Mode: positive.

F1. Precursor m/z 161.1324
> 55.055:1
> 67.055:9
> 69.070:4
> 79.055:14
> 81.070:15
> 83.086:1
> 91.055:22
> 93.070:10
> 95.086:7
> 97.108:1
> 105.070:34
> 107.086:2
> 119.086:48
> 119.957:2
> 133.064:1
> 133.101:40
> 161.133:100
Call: The ion is C12H17+. Eluted at 10.6 min.
Fragment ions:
67.055 C5H7+ loss of C7H10
69.070 C5H9+ loss of C7H8
79.055 C6H7+ loss of C6H10
81.070 C6H9+ loss of C6H8
91.055 C7H7+ loss of C5H10
93.070 C7H9+ loss of C5H8
95.086 C7H11+ loss of C5H6
105.070 C8H9+ loss of C4H8
119.086 C9H11+ loss of C3H6
133.101 C10H13+ loss of C2H4
161.133 C12H17+ precursor

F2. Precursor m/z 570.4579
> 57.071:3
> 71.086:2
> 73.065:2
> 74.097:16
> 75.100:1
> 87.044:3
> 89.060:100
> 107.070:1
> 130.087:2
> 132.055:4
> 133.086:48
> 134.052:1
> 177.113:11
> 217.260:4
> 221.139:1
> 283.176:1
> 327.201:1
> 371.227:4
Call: C29H64NO9+; most likely C29H60O9 as [M+NH4]+. No structure assigned. Eluted at 10.6 min.
Structure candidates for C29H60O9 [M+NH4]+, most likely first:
CCCCCCCCCCCC(C)OCCOCCOCCOCCOCCOCCOCCOCCO (0.26)
CCCCCCCCCCCCCOCCOCCOCCOCCOCCOCCOCCOCCO (0.14)
CCCCCCCCCCC(CC)OCCOCCOCCOCCOCCOCCOCCOCCO (in silico) (0.04)
CCCCCCC(CCCCCC)OCCOCCOCCOCCOCCOCCOCCOCCO (in silico) (0.03)
not listed (0.53)
Fragment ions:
89.060 C4H9O2+
133.086 C6H13O3+
177.113 C8H17O4+

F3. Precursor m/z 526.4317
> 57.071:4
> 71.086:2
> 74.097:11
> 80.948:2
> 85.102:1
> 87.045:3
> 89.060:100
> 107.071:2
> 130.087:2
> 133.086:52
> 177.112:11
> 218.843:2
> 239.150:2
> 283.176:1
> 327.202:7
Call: C27H60NO8+; most likely C27H56O8 as [M+NH4]+. No structure assigned. Eluted at 10.6 min.
Structure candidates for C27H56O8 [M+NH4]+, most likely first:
CCCCCCCCCCCCCOCCOCCOCCOCCOCCOCCOCCO (0.19)
CCCCCCCCCCCC(C)OCCOCCOCCOCCOCCOCCOCCO (in silico) (0.10)
not listed (0.71)
Fragment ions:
327.202 C14H31O8+

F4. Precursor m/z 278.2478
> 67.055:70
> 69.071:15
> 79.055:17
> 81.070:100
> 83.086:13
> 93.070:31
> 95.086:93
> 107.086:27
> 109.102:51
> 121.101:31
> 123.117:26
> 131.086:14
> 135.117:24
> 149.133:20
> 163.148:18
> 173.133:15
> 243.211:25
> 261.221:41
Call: The ion is C18H32NO+. Likely class: Fatty Acyls. Eluted at 10.7 min.
Fragment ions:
67.055 C5H7+
69.071 C5H9+
79.055 C6H7+
81.070 C6H9+
83.086 C6H11+
93.070 C7H9+
95.086 C7H11+
107.086 C8H11+
109.102 C8H13+
121.101 C9H13+
123.117 C9H15+
131.086 C10H11+
135.117 C10H15+
149.133 C11H17+
163.148 C12H19+
243.211 C18H27+ loss of H2O + NH3
261.221 C18H29O+ loss of NH3

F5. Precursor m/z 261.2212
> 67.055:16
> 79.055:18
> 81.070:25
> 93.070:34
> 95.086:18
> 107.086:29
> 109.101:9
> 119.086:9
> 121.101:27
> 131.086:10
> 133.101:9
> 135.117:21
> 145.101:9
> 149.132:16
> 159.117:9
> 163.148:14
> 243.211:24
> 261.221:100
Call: The ion is C18H29O+. Eluted at 10.7 min.
Fragment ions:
67.055 C5H7+
79.055 C6H7+
81.070 C6H9+
93.070 C7H9+
95.086 C7H11+
107.086 C8H11+
109.101 C8H13+
119.086 C9H11+
121.101 C9H13+
131.086 C10H11+
133.101 C10H13+
135.117 C10H15+
145.101 C11H13+
149.132 C11H17+
159.117 C12H15+
163.148 C12H19+ loss of C6H10O
243.211 C18H27+ loss of H2O
261.221 C18H29O+ precursor

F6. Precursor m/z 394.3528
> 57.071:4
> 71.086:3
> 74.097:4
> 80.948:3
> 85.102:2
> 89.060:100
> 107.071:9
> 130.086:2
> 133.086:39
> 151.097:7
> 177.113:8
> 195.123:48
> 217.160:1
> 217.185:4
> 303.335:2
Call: C21H48NO5+; most likely C21H44O5 as [M+NH4]+. No structure assigned. Likely class: Organooxygen compounds. Eluted at 10.7 min.
Structure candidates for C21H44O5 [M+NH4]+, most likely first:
2-[2-[2-(2-tridecoxyethoxy)ethoxy]ethoxy]ethanol, CCCCCCCCCCCCCOCCOCCOCCOCCO (0.13)
2-[2-[2-(2-tridecan-7-yloxyethoxy)ethoxy]ethoxy]ethanol, CCCCCCC(CCCCCC)OCCOCCOCCOCCO (0.06)
CCCCCCCCCCCC(C)OCCOCCOCCOCCO (in silico) (0.04)
not listed (0.77)
Fragment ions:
57.071 C4H9+
107.071 C4H11O3+
151.097 C6H15O4+
195.123 C8H19O5+

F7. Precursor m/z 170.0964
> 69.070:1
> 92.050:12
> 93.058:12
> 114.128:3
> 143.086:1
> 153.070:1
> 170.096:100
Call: The ion is C12H12N+. Eluted at 10.7 min.
Fragment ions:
92.050 C6H6N+ loss of C6H6
93.058 C6H7N+•
143.086 C11H11+ loss of HCN
153.070 C12H9+ loss of NH3
170.096 C12H12N+ precursor

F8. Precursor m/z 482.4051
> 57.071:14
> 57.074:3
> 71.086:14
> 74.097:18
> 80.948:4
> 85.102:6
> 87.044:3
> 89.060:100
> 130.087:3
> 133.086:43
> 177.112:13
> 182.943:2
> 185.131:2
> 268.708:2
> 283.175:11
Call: C25H56NO7+; most likely C25H52O7 as [M+NH4]+. No structure assigned. Likely class: Organooxygen compounds. Eluted at 10.7 min.
Structure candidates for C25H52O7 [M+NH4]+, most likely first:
CCCCCCCCCCCCCOCCOCCOCCOCCOCCOCCO (0.21)
CCCCCCCCCCCC(C)OCCOCCOCCOCCOCCOCCO (in silico) (0.12)
CC(C)CCCCCCCCCCOCCOCCOCCOCCOCCOCCO (0.03)
not listed (0.64)
Fragment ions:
57.071 C4H9+
71.086 C5H11+
85.102 C6H13+
283.175 C12H27O7+

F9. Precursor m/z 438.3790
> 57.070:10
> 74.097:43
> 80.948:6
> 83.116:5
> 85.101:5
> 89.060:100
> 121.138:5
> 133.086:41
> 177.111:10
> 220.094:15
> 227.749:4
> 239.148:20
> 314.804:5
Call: The ion is C23H52NO6+. Eluted at 10.8 min.
Fragment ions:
57.070 C4H9+
85.101 C6H13+

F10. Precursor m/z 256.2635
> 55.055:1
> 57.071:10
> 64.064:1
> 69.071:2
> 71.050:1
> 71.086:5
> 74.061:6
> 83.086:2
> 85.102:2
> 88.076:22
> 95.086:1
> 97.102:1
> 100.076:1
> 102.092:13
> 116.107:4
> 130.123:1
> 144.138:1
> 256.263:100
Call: Palmitamide, C16H33NO, [M+H]+, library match (level 2). SMILES CCCCCCCCCCCCCCCC(N)=O The spectrum does not place double bonds or branches. Eluted at 10.8 min.
Fragment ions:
55.055 C4H7+
57.071 C4H9+
69.071 C5H9+
71.050 C4H7O+
71.086 C5H11+
74.061 C3H8NO+
83.086 C6H11+
85.102 C6H13+
88.076 C4H10NO+
95.086 C7H11+
97.102 C7H13+
100.076 C5H10NO+
102.092 C5H12NO+
116.107 C6H14NO+
130.123 C7H16NO+
144.138 C8H18NO+
256.263 C16H34NO+ precursor

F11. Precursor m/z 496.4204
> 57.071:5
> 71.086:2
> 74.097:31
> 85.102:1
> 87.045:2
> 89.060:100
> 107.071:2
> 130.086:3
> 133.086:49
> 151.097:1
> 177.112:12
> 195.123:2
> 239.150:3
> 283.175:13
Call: The ion is C26H58NO7+. Eluted at 10.8 min.
Fragment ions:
57.071 C4H9+
283.175 C12H27O7+

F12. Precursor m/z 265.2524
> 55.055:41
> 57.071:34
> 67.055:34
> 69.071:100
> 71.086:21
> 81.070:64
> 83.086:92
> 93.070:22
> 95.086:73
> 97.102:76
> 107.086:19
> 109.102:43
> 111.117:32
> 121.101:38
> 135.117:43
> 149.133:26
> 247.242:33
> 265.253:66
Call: The ion is C18H33O+. Likely class: Fatty Acyls. Eluted at 10.9 min.
Fragment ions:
55.055 C4H7+
57.071 C4H9+
67.055 C5H7+
69.071 C5H9+
71.086 C5H11+
81.070 C6H9+
83.086 C6H11+
93.070 C7H9+
95.086 C7H11+
97.102 C7H13+
107.086 C8H11+
109.102 C8H13+
111.117 C8H15+
121.101 C9H13+
135.117 C10H15+
149.133 C11H17+
247.242 C18H31+ loss of H2O
265.253 C18H33O+ precursor

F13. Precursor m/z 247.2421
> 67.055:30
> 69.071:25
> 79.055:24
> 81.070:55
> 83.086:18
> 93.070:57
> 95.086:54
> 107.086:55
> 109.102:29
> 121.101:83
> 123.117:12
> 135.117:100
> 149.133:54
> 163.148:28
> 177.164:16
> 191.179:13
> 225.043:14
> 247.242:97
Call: The ion is C18H31+. Eluted at 10.9 min.
Fragment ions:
67.055 C5H7+
69.071 C5H9+
79.055 C6H7+
81.070 C6H9+
83.086 C6H11+
93.070 C7H9+
95.086 C7H11+
107.086 C8H11+
109.102 C8H13+
121.101 C9H13+
123.117 C9H15+
135.117 C10H15+
149.133 C11H17+ loss of C7H14
163.148 C12H19+ loss of C6H12
177.164 C13H21+ loss of C5H10
191.179 C14H23+ loss of C4H8
247.242 C18H31+ precursor

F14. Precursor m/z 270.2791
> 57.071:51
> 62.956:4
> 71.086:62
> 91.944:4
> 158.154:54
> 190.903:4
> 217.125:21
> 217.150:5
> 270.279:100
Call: C17H36NO+; most likely C17H35NO as [M+H]+. No structure assigned. Eluted at 10.9 min.
Structure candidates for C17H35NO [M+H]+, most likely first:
N,N-bis(2-ethylhexyl)formamide, CCCCC(CC)CN(C=O)CC(CC)CCCC (0.28)
N,N-dioctylformamide, CCCCCCCCN(C=O)CCCCCCCC (0.06)
N-octylnonanamide, CCCCCCCCNC(=O)CCCCCCCC (0.04)
not listed (0.62)
Fragment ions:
57.071 C4H9+
71.086 C5H11+
158.154 C9H20NO+
270.279 C17H36NO+ precursor

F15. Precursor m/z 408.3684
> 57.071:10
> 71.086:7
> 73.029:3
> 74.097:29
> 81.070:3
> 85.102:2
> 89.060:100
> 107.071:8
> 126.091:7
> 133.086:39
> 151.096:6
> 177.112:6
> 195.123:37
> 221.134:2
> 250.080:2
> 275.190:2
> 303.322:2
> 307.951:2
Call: The ion is C22H50NO5+. Likely class: Organooxygen compounds. Eluted at 10.9 min.
Fragment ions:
57.071 C4H9+
71.086 C5H11+
107.071 C4H11O3+
195.123 C8H19O5+

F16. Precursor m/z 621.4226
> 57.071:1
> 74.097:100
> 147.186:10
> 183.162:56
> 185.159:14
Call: Not annotated. Eluted at 10.9 min.

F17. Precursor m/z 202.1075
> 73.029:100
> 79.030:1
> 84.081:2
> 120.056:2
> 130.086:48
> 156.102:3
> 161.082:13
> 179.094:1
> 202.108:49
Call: The ion is C9H16NO4+. Eluted at 11.1 min.
Fragment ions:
73.029 C3H5O2+
130.086 C6H12NO2+ loss of C3H4O2
161.082 C7H13O4+ loss of C2H3N
202.108 C9H16NO4+ precursor

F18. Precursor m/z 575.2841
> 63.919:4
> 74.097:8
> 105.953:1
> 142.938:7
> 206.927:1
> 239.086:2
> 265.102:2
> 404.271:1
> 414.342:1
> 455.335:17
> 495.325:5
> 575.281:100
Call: Not annotated. Eluted at 11.2 min.

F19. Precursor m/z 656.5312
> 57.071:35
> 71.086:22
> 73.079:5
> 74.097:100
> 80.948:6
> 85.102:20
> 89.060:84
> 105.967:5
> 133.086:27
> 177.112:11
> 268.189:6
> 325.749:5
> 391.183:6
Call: The ion is C34H74NO10+. Likely class: Organooxygen compounds. Eluted at 11.3 min.
Fragment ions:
57.071 C4H9+
71.086 C5H11+
85.102 C6H13+

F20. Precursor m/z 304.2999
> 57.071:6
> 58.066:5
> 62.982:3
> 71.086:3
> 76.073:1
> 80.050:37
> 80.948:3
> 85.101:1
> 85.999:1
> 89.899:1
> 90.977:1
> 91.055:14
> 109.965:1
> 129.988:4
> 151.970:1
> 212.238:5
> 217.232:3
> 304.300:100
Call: Cetylpyridinium, CCCCCCCCCCCCCCCC[n+]1ccccc1 or a close isomer (C21H38N, [M]+). Likely class: Pyridines and derivatives. Eluted at 11.3 min.
Structure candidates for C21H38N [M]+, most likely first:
Cetylpyridinium, CCCCCCCCCCCCCCCC[n+]1ccccc1 (0.91)
not listed (0.09)
Fragment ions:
57.071 C4H9+
58.066 C3H8N+
71.086 C5H11+
80.050 C5H6N+
91.055 C7H7+
212.238 C14H30N+ loss of C7H8
304.300 C21H38N+ precursor

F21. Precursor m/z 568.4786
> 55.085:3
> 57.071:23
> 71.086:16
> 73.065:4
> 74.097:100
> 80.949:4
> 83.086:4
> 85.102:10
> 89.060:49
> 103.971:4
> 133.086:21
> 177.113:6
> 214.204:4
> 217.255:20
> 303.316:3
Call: The ion is C30H66NO8+. Likely class: Organooxygen compounds. Eluted at 11.4 min.
Fragment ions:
57.071 C4H9+
71.086 C5H11+
85.102 C6H13+

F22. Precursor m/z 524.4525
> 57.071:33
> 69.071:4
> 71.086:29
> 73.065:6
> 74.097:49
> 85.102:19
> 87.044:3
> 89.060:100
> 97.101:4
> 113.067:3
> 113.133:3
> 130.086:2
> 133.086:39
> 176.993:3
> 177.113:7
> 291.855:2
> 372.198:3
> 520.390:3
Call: The ion is C28H62NO7+. Eluted at 11.4 min.
Fragment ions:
57.071 C4H9+
71.086 C5H11+
73.065 C4H9O+
85.102 C6H13+
97.101 C7H13+

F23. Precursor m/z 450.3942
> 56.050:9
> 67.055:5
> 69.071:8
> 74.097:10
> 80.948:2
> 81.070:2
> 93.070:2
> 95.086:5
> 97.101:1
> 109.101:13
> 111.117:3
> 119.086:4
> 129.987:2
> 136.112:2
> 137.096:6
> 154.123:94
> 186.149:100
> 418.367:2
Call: The ion is C28H52NO3+. Eluted at 11.5 min.
Fragment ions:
56.050 C3H6N+
67.055 C5H7+
69.071 C5H9+
74.097 C4H12N+
95.086 C7H11+
109.101 C8H13+
119.086 C9H11+
137.096 C9H13O+
154.123 C9H16NO+
186.149 C10H20NO2+

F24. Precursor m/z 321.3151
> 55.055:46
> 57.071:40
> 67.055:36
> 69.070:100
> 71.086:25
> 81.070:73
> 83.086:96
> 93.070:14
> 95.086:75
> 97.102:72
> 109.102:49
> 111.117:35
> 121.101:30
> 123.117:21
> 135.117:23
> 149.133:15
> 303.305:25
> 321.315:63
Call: The ion is C22H41O+. Likely class: Fatty Acyls. Eluted at 11.7 min.
Fragment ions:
55.055 C4H7+
57.071 C4H9+
67.055 C5H7+
69.070 C5H9+
71.086 C5H11+
81.070 C6H9+
83.086 C6H11+
93.070 C7H9+
95.086 C7H11+
97.102 C7H13+
109.102 C8H13+
111.117 C8H15+
121.101 C9H13+
123.117 C9H15+
135.117 C10H15+
149.133 C11H17+
303.305 C22H39+ loss of H2O
321.315 C22H41O+ precursor

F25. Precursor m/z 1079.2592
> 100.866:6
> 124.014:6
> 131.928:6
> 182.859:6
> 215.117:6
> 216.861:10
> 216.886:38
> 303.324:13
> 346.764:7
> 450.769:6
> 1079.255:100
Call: No confident match or formula. Eluted at 13.2 min.

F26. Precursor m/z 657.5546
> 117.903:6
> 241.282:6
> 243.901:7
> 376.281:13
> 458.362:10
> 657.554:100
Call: Unknown. Eluted at 13.3 min.

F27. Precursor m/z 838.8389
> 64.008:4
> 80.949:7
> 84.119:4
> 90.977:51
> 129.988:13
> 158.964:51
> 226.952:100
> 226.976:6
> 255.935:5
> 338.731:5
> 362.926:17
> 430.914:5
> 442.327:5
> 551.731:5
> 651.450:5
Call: No annotation. Eluted at 13.8 min.

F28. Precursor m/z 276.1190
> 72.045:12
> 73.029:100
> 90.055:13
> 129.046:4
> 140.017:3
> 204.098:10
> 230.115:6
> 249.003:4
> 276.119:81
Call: The ion is C10H18N3O6+. Eluted at 13.8 min.
Fragment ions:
72.045 C3H6NO+
73.029 C3H5O2+
90.055 C3H8NO2+
204.098 C7H14N3O4+ loss of C3H4O2
230.115 C9H16N3O4+ loss of CH2O2
276.119 C10H18N3O6+ precursor

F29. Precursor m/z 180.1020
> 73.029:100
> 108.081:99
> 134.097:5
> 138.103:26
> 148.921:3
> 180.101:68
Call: The ion is C10H14NO2+. Eluted at 13.9 min.
Structure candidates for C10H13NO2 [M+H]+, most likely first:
3-hydroxy-N-(4-methylphenyl)propanamide, Cc1ccc(NC(=O)CCO)cc1 (0.07)
5-(3-hydroxypropionyl)-2,3-dihydro-1H-pyrrolizine, O=C(CCO)c1ccc2n1CCC2 (0.03)
not listed (0.90)
Fragment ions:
73.029 C3H5O2+
108.081 C7H10N+ loss of C3H4O2
134.097 C9H12N+ loss of CH2O2
180.101 C10H14NO2+ precursor

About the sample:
Source given for the study: environmental samples
Instrument: Q Exactive HF
Preparation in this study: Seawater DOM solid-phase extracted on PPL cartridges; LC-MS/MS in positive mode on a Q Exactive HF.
Material: seawater dissolved organic matter
Setting: ocean cast 12
Method: LC-MS/MS positive mode, Q Exactive HF
Extract: PPL solid-phase extraction
Dataset: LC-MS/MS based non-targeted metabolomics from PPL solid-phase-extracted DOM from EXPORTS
